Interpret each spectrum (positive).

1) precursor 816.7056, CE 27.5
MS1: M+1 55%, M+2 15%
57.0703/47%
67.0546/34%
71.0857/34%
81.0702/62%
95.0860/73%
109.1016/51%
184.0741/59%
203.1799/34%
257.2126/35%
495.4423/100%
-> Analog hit: TG 52:5 | [M+NH4]+ | delta -54.0470 | -C4H6. Ion C51H94NO6+, neutral C51H90O6. The formula is firmer than the structure. RT 1165 s.
Peak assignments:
- 495.4423 = C31H59O4+
- 257.2126 = C15H29O3+
- 203.1799 = C15H23+
- 109.1016 = C8H13+
- 95.0860 = C7H11+
- 81.0702 = C6H9+
- 67.0546 = C5H7+
- 57.0703 = C4H9+

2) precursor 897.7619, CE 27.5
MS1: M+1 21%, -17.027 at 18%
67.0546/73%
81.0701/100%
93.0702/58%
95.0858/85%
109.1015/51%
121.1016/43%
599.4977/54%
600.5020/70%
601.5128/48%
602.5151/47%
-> Composition C56H101N2O6+; not identified further. Another ion of the same compound would help confirm this. RT 1168 s.
Peak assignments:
- 602.5151 = C38H68NO4+
- 601.5128 = C34H69N2O6+
- 600.5020 = C38H66NO4+
- 599.4977 = C34H67N2O6+
- 121.1016 = C9H13+
- 109.1015 = C8H13+
- 95.0858 = C7H11+
- 93.0702 = C7H9+
- 81.0701 = C6H9+
- 67.0546 = C5H7+

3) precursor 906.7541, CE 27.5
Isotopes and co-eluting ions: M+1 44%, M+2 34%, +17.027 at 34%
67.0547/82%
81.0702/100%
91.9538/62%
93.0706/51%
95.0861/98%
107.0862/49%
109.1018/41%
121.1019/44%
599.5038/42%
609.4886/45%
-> Level 3: TG 55:8 | C58H96O6 | [M+NH4]+. RT 1168 s.
Peak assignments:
- 609.4886 = C40H65O4+
- 599.5038 = C39H67O4+
- 121.1019 = C9H13+
- 109.1018 = C8H13+
- 107.0862 = C8H11+
- 95.0861 = C7H11+
- 93.0706 = C7H9+
- 81.0702 = C6H9+
- 67.0547 = C5H7+

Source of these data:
Sample origin: Mus musculus
Acquired on: Thermo Q Exactive Orbitrap
Material: blood plasma
Treatment: dimethyl fumarate
Medium: high-fat diet
Run details: sample source: Plasma; chromatography: Reversed phase; Thermo Acclaim C30 (150 x 2.1mm,3um)
Title: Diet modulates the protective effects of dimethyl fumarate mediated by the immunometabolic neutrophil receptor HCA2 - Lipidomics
